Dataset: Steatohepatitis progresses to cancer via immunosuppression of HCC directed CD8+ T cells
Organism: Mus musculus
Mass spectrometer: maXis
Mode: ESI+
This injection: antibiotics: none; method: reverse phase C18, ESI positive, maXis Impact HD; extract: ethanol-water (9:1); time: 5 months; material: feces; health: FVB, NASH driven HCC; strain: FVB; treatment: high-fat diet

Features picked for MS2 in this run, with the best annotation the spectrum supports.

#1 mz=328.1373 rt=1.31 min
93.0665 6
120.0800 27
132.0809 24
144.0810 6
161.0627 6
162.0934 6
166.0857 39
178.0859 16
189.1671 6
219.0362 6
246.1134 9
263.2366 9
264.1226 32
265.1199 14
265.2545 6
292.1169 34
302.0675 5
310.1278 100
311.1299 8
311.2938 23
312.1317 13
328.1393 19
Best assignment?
C15H22NO7+; most likely C15H21NO7 as [M+H]+. No structure assigned. Likely class: Carboxylic acids and derivatives. (p = 0.97).
Candidates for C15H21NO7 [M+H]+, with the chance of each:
O=CC(NC(Cc1ccccc1)C(=O)O)C(O)C(O)C(O)CO (0.21)
none of these (0.79)
Annotated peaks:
328.1393 C15H22NO7+ precursor
310.1278 C15H20NO6+ (H2O lost)
292.1169 C15H18NO5+ (2 H2O lost)
264.1226 C14H18NO4+ (CH2O2 + H2O lost)
246.1134 C14H16NO3+ (CH6O4 lost)
178.0859 C10H12NO2+
166.0857 C9H12NO2+
144.0810 C10H10N+
132.0809 C9H10N+
120.0800 C8H10N+

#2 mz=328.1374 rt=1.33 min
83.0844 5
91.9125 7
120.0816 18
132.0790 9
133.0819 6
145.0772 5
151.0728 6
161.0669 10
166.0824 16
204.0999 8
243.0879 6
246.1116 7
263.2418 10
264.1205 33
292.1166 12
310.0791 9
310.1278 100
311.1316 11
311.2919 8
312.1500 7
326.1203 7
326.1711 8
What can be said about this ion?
C15H22NO7+; most likely C15H21NO7 as [M+H]+. No structure assigned. (p = 0.82).
Annotated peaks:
310.1278 C15H20NO6+ (H2O lost)
292.1166 C15H18NO5+ (2 H2O lost)
264.1205 C14H18NO4+ (CH2O2 + H2O lost)
246.1116 C14H16NO3+ (CH6O4 lost)
204.0999 C12H14NO2+
132.0790 C9H10N+
120.0816 C8H10N+
83.0844 C6H11+

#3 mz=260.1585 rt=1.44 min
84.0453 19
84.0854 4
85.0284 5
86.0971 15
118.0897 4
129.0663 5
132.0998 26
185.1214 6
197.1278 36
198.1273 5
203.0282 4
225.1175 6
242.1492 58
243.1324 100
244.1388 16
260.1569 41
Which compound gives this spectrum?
C11H22N3O4+; most likely C11H21N3O4 as [M+H]+. No structure assigned. Likely class: Carboxylic acids and derivatives. (p = 0.96).
Annotated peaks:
260.1569 C11H22N3O4+ precursor
243.1324 C11H19N2O4+ (NH3 lost)
242.1492 C11H20N3O3+ (H2O lost)
197.1278 C10H17N2O2+ (CH5NO2 lost)
129.0663 C5H9N2O2+
86.0971 C5H12N+
85.0284 C4H5O2+
84.0453 C4H6NO+

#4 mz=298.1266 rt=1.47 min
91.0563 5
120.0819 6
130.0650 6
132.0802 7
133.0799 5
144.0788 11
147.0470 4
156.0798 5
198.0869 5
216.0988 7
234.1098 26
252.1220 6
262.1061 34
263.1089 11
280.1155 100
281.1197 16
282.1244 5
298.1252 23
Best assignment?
C14H20NO6+; most likely C14H19NO6 as [M+H]+. No structure assigned. Likely class: Carboxylic acids and derivatives. (p = 0.92).
Candidates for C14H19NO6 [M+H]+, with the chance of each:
O=C(O)C(Cc1ccccc1)NCC1(O)OCC(O)C1O (0.24)
O=C(O)C(Cc1ccccc1)NCC(=O)C(O)C(O)CO (0.19)
none of these (0.57)
Annotated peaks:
298.1252 C14H20NO6+ precursor
280.1155 C14H18NO5+ (H2O lost)
262.1061 C14H16NO4+ (2 H2O lost)
252.1220 C13H18NO4+ (CH2O2 lost)
234.1098 C13H16NO3+ (CH2O2 + H2O lost)
156.0798 C11H10N+
132.0802 C9H10N+
130.0650 C9H8N+

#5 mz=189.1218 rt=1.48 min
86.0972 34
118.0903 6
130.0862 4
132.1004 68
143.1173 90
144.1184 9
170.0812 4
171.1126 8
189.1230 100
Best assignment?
C8H17N2O3+; most likely C8H16N2O3 as [M+H]+. No structure assigned. Likely class: Carboxylic acids and derivatives. (p = 0.97).
Candidates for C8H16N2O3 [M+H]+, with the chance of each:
Gly-Ile, CCC(C)C(NC(=O)CN)C(=O)O (0.17)
none of these (0.83)
Annotated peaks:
189.1230 C8H17N2O3+ precursor
171.1126 C8H15N2O2+ (H2O lost)
143.1173 C7H15N2O+ (CH2O2 lost)
132.1004 C6H14NO2+ (C2H3NO lost)
130.0862 C6H12NO2+ (C2H5NO lost)
86.0972 C5H12N+

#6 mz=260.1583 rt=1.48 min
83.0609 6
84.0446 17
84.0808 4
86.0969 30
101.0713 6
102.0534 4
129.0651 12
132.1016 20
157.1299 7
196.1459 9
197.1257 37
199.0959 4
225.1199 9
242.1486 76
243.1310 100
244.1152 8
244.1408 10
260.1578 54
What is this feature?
C11H22N3O4+; most likely C11H21N3O4 as [M+H]+. No structure assigned. Likely class: Carboxylic acids and derivatives. (p = 0.97).
Annotated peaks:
260.1578 C11H22N3O4+ precursor
243.1310 C11H19N2O4+ (NH3 lost)
242.1486 C11H20N3O3+ (H2O lost)
199.0959 C10H15O4+ (CH7N3 lost)
132.1016 C6H14NO2+
129.0651 C5H9N2O2+
102.0534 C4H8NO2+
101.0713 C4H9N2O+
86.0969 C5H12N+
84.0808 C5H10N+
84.0446 C4H6NO+
83.0609 C4H7N2+

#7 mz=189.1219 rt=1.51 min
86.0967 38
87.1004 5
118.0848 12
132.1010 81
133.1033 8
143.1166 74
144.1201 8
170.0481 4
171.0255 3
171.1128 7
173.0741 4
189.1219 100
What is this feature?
C8H17N2O3+; most likely C8H16N2O3 as [M+H]+. No structure assigned. Likely class: Carboxylic acids and derivatives. (p = 0.97).
Candidates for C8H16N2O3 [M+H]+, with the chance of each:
Gly-Ile, CCC(C)C(NC(=O)CN)C(=O)O (0.17)
none of these (0.83)
Annotated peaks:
189.1219 C8H17N2O3+ precursor
171.1128 C8H15N2O2+ (H2O lost)
143.1166 C7H15N2O+ (CH2O2 lost)
132.1010 C6H14NO2+ (C2H3NO lost)
118.0848 C5H12NO2+ (C3H5NO lost)
86.0967 C5H12N+

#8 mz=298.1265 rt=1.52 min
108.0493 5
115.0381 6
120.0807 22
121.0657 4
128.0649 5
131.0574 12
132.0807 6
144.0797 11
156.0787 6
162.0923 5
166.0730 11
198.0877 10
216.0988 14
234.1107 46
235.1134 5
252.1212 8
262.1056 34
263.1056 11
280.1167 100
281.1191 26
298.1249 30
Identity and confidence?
C14H20NO6+; most likely C14H19NO6 as [M+H]+. No structure assigned. Likely class: Carboxylic acids and derivatives. (p = 0.92).
Candidates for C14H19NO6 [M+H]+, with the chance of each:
O=C(O)C(Cc1ccccc1)NCC1(O)OCC(O)C1O (0.24)
O=C(O)C(Cc1ccccc1)NCC(=O)C(O)C(O)CO (0.19)
none of these (0.57)
Annotated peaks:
298.1249 C14H20NO6+ precursor
280.1167 C14H18NO5+ (H2O lost)
262.1056 C14H16NO4+ (2 H2O lost)
252.1212 C13H18NO4+ (CH2O2 lost)
234.1107 C13H16NO3+ (CH2O2 + H2O lost)
144.0797 C10H10N+
132.0807 C9H10N+
120.0807 C8H10N+
115.0381 C5H7O3+

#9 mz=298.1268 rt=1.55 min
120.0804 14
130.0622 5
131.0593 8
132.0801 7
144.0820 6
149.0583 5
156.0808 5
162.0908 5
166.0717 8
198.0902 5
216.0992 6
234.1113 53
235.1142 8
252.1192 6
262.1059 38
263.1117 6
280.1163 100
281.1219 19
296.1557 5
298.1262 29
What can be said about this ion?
C14H20NO6+; most likely C14H19NO6 as [M+H]+. No structure assigned. Likely class: Carboxylic acids and derivatives. (p = 0.94).
Candidates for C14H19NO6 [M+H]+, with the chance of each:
O=C(O)C(Cc1ccccc1)NCC1(O)OCC(O)C1O (0.24)
O=C(O)C(Cc1ccccc1)NCC(=O)C(O)C(O)CO (0.19)
none of these (0.57)
Annotated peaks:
298.1262 C14H20NO6+ precursor
280.1163 C14H18NO5+ (H2O lost)
262.1059 C14H16NO4+ (2 H2O lost)
234.1113 C13H16NO3+ (CH2O2 + H2O lost)
198.0902 C13H12NO+
166.0717 C5H12NO5+
162.0908 C10H12NO+
156.0808 C11H10N+
149.0583 C9H9O2+
132.0801 C9H10N+
120.0804 C8H10N+

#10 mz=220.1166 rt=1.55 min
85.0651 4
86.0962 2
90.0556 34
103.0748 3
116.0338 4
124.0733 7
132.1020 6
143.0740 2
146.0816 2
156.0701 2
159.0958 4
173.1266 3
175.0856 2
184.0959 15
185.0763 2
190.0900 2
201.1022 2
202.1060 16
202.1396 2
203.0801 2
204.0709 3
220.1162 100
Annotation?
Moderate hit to pantothenic acid, OC(=O)CCNC(=O)C(O)C(C)(C)CO; C9H17NO5 as [M+H]+. The formula is firmer than the structure. Class: Organic oxygen compounds > Organooxygen compounds.
Annotated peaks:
220.1162 C9H18NO5+ precursor
202.1060 C9H16NO4+ (H2O lost)
184.0959 C9H14NO3+ (2 H2O lost)
116.0338 C4H6NO3+
103.0748 C5H11O2+
90.0556 C3H8NO2+

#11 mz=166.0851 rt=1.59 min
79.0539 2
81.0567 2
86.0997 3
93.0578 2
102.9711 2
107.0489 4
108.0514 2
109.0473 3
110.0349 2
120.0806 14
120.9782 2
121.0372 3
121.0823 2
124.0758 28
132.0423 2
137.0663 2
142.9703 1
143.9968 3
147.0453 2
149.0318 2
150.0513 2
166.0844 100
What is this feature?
C9H12NO2+; most likely C9H11NO2 as [M+H]+. No structure assigned. (p = 0.95).
Annotated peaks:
166.0844 C9H12NO2+ precursor
124.0758 C7H10NO+ (C2H2O lost)
120.0806 C8H10N+ (CH2O2 lost)
107.0489 C7H7O+ (C2H5NO lost)
79.0539 C6H7+ (C3H5NO2 lost)

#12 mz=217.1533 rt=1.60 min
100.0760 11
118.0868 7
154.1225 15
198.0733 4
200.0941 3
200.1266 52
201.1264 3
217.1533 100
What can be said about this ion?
C10H21N2O3+; most likely C10H20N2O3 as [M+H]+. No structure assigned. Likely class: Carboxylic acids and derivatives. (p = 0.95).
Candidates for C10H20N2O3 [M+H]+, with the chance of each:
2-(5-aminopentanoylamino)-3-methylbutanoic acid, CC(C)C(NC(=O)CCCCN)C(=O)O (0.14)
none of these (0.86)
Annotated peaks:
217.1533 C10H21N2O3+ precursor
200.1266 C10H18NO3+ (NH3 lost)
154.1225 C9H16NO+ (CH5NO2 lost)
118.0868 C5H12NO2+ (C5H9NO lost)
100.0760 C5H10NO+

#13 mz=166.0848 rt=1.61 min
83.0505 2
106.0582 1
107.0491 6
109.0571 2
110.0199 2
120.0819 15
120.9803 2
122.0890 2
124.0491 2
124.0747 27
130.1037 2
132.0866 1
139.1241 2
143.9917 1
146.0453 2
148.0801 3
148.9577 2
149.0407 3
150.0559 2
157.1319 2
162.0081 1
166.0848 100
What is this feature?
C9H12NO2+; most likely C9H11NO2 as [M+H]+. No structure assigned. (p = 0.95).
Candidates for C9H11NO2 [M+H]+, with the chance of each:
Methacetin, COc1ccc(NC(C)=O)cc1 (0.07)
6,7,8,9-tetrahydroquinolizine-2,4-dione, O=C1C=C2CCCCN2C(=O)C1 (0.04)
2-acetamido-4-methylphenol, CC(=O)Nc1cc(C)ccc1O (0.04)
none of these (0.85)
Annotated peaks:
166.0848 C9H12NO2+ precursor
124.0747 C7H10NO+ (C2H2O lost)
107.0491 C7H7O+ (C2H5NO lost)

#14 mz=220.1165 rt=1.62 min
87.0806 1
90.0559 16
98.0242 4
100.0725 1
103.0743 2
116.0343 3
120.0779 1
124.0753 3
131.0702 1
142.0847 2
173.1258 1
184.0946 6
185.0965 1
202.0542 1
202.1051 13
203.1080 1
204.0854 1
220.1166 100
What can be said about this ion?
C9H17NO5, seen as [M+H]+. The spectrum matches pantothenic acid, CC(C)(CO)C(O)C(=O)NCCC(=O)O (MSI level 2). (Organic oxygen compounds > Organooxygen compounds).
Annotated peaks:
220.1166 C9H18NO5+ precursor
202.1051 C9H16NO4+ (H2O lost)
184.0946 C9H14NO3+ (2 H2O lost)
142.0847 C7H12NO2+ (C2H6O3 lost)
124.0753 C7H10NO+ (C2H8O4 lost)
116.0343 C4H6NO3+ (*C(=O)NCCC(=O)O)
103.0743 C5H11O2+ (*C(O)C(C)(C)CO)
98.0242 C4H4NO2+
90.0559 C3H8NO2+
87.0806 C5H11O+

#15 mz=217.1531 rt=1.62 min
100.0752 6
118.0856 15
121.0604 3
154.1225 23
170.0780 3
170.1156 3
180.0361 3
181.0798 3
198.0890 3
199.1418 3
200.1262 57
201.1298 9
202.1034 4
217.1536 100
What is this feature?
C10H21N2O3+; most likely C10H20N2O3 as [M+H]+. No structure assigned. Likely class: Carboxylic acids and derivatives. (p = 0.92).
Candidates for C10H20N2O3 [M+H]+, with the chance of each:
2-(5-aminopentanoylamino)-3-methylbutanoic acid, CC(C)C(NC(=O)CCCCN)C(=O)O (0.14)
none of these (0.86)
Annotated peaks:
217.1536 C10H21N2O3+ precursor
200.1262 C10H18NO3+ (NH3 lost)
199.1418 C10H19N2O2+ (H2O lost)
170.1156 C9H16NO2+ (CH5NO lost)
154.1225 C9H16NO+ (CH5NO2 lost)
121.0604 C3H9N2O3+ (C7H12 lost)
118.0856 C5H12NO2+ (C5H9NO lost)
100.0752 C5H10NO+

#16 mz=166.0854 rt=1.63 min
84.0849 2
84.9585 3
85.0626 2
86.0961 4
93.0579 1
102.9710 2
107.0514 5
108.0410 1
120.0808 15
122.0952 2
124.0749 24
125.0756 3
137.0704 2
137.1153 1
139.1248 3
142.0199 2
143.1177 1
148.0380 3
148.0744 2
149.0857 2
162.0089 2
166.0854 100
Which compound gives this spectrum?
C9H12NO2+; most likely C9H11NO2 as [M+H]+. No structure assigned. (p = 0.99).
Annotated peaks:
166.0854 C9H12NO2+ precursor
148.0744 C9H10NO+ (H2O lost)
124.0749 C7H10NO+ (C2H2O lost)
122.0952 C8H12N+ (CO2 lost)
120.0808 C8H10N+ (CH2O2 lost)

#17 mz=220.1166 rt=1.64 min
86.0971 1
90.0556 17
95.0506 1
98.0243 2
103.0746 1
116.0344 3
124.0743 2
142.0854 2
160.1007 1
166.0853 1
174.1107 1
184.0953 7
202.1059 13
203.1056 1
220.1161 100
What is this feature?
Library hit: pantothenic acid; C9H17NO5; [M+H]+; CC(C)(CO)C(O)C(=O)NCCC(=O)O. (Organic oxygen compounds > Organooxygen compounds).
Annotated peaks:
220.1161 C9H18NO5+ precursor
202.1059 C9H16NO4+ (H2O lost)
184.0953 C9H14NO3+ (2 H2O lost)
174.1107 C8H16NO3+ (CH2O2 lost)
166.0853 C9H12NO2+ (3 H2O lost)
142.0854 C7H12NO2+ (C2H6O3 lost)
124.0743 C7H10NO+ (C2H8O4 lost)
116.0344 C4H6NO3+ (*C(=O)NCCC(=O)O)
103.0746 C5H11O2+ (*C(O)C(C)(C)CO)
98.0243 C4H4NO2+
90.0556 C3H8NO2+

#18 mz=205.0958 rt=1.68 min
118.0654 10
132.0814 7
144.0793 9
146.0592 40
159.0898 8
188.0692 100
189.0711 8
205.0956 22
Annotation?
Putatively Tryptophan (C11H12N2O2, [M+H]+): NC(Cc1c[nH]c2ccccc12)C(=O)O Ambiguous: O=C(O)CNCc1c[nH]c2ccccc12 fits too. Belongs to Organoheterocyclic compounds / Indoles and derivatives.
Annotated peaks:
205.0956 C11H13N2O2+ precursor
188.0692 C11H10NO2+ (NH3 lost)
159.0898 C10H11N2+ (CH2O2 lost)
146.0592 C9H8NO+ (C2H5NO lost)
144.0793 C10H10N+ (CH3NO2 lost)
132.0814 C9H10N+ (C2H3NO2 lost)
118.0654 C8H8N+ (C3H5NO2 lost)

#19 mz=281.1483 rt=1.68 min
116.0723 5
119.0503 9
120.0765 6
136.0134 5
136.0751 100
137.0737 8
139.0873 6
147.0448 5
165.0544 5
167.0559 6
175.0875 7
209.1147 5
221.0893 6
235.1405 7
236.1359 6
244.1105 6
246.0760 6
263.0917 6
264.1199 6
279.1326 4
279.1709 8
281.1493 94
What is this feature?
C14H21N2O4+; most likely C14H20N2O4 as [M+H]+. No structure assigned. Likely class: Carboxylic acids and derivatives. (p = 0.94).
Annotated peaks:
281.1493 C14H21N2O4+ precursor
264.1199 C14H18NO4+ (NH3 lost)
209.1147 C12H17O3+ (C2H4N2O lost)
165.0544 C9H9O3+
147.0448 C9H7O2+
139.0873 C7H11N2O+
136.0751 C8H10NO+

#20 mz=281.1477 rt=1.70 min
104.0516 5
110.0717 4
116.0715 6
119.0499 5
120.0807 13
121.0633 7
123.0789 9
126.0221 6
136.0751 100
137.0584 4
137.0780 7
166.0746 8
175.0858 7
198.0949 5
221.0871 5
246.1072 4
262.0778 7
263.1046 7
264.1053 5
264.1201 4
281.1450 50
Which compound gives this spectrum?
C14H21N2O4+; most likely C14H20N2O4 as [M+H]+. No structure assigned. Likely class: Carboxylic acids and derivatives. (p = 0.97).
Candidates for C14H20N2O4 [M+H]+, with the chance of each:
Tyrosyl-Valine, CC(C)C(NC(=O)C(N)Cc1ccc(O)cc1)C(=O)O (0.29)
CCCC(NC(=O)C(N)Cc1ccc(O)cc1)C(=O)O (in silico) (0.08)
none of these (0.63)
Annotated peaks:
264.1201 C14H18NO4+ (NH3 lost)
175.0858 C10H11N2O+
137.0584 C8H9O2+
136.0751 C8H10NO+
123.0789 C8H11O+
121.0633 C8H9O+
120.0807 C8H10N+
119.0499 C8H7O+
116.0715 C5H10NO2+

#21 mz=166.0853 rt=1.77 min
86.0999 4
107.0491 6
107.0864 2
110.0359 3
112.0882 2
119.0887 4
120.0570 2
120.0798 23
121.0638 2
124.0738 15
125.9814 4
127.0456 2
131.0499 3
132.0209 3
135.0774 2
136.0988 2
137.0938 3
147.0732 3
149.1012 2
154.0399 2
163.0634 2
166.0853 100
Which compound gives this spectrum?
Ion formula C9H12NO2+; adduct and structure open. Possibly formed in the source. (p = 1.00).
Annotated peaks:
166.0853 C9H12NO2+ precursor
131.0499 C9H7O+ (H2O + NH3 lost)
124.0738 C7H10NO+ (C2H2O lost)
121.0638 C8H9O+ (CH3NO lost)
120.0798 C8H10N+ (CH2O2 lost)
107.0864 C8H11+ (CHNO2 lost)
107.0491 C7H7O+ (C2H5NO lost)

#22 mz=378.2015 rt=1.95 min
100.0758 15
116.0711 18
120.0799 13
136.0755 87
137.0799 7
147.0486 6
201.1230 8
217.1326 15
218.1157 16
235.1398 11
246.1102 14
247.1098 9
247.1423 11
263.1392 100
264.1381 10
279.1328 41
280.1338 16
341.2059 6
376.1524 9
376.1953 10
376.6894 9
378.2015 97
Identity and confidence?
C19H28N3O5+; most likely C19H27N3O5 as [M+H]+. No structure assigned. Likely class: Carboxylic acids and derivatives. (p = 0.94).
Candidates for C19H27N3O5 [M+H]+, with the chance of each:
Val-Tyr-Pro, CC(C)C(N)C(=O)NC(Cc1ccc(O)cc1)C(=O)N1CCCC1C(=O)O (0.13)
Tyr-Val-Pro, CC(C)C(NC(=O)C(N)Cc1ccc(O)cc1)C(=O)N1CCCC1C(=O)O (0.04)
none of these (0.83)
Annotated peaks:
378.2015 C19H28N3O5+ precursor
279.1328 C14H19N2O4+ (C5H9NO lost)
264.1381 C18H18NO+
263.1392 C14H19N2O3+
247.1423 C14H19N2O2+
247.1098 C18H15O+
246.1102 C14H16NO3+
218.1157 C13H16NO2+
217.1326 C13H17N2O+
201.1230 C9H17N2O3+
136.0755 C8H10NO+
120.0799 C8H10N+
116.0711 C5H10NO2+
100.0758 C5H10NO+

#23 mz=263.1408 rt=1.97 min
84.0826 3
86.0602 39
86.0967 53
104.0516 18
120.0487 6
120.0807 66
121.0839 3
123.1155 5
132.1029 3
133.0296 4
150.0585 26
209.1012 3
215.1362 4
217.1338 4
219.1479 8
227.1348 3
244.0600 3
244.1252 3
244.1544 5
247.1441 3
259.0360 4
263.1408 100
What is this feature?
Ion formula C11H23N2O3S+; adduct and structure open. Likely class: Carboxylic acids and derivatives. Possibly formed in the source. (p = 0.98).
Annotated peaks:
263.1408 C11H23N2O3S+ precursor
150.0585 C5H12NO2S+
123.1155 C9H15+
120.0807 C8H10N+
104.0516 C4H10NS+
86.0967 C5H12N+
86.0602 C4H8NO+

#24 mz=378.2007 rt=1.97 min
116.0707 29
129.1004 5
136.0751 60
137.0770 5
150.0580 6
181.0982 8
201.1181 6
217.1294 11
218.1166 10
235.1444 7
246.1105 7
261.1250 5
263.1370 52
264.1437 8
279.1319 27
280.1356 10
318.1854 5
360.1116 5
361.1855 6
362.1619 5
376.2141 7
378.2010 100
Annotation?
C19H28N3O5+; most likely C19H27N3O5 as [M+H]+. No structure assigned. Likely class: Carboxylic acids and derivatives. (p = 0.94).
Candidates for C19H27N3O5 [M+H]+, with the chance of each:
Val-Tyr-Pro, CC(C)C(N)C(=O)NC(Cc1ccc(O)cc1)C(=O)N1CCCC1C(=O)O (0.13)
Tyr-Val-Pro, CC(C)C(NC(=O)C(N)Cc1ccc(O)cc1)C(=O)N1CCCC1C(=O)O (0.04)
none of these (0.83)
Annotated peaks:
378.2010 C19H28N3O5+ precursor
279.1319 C14H19N2O4+ (C5H9NO lost)
263.1370 C14H19N2O3+
246.1105 C14H16NO3+
235.1444 C13H19N2O2+
218.1166 C13H16NO2+
136.0751 C8H10NO+
129.1004 C6H13N2O+
116.0707 C5H10NO2+

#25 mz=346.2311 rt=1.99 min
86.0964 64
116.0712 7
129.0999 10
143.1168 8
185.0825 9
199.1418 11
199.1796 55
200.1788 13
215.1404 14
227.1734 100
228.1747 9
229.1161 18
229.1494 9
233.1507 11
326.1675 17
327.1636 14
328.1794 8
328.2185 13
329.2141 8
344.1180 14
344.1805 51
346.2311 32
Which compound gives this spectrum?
C16H32N3O5+; most likely C16H31N3O5 as [M+H]+. No structure assigned. (p = 0.92).
Annotated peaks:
346.2311 C16H32N3O5+ precursor
229.1161 C10H17N2O4+
227.1734 C12H23N2O2+
199.1796 C11H23N2O+
199.1418 C10H19N2O2+
143.1168 C7H15N2O+
116.0712 C5H10NO2+
86.0964 C5H12N+
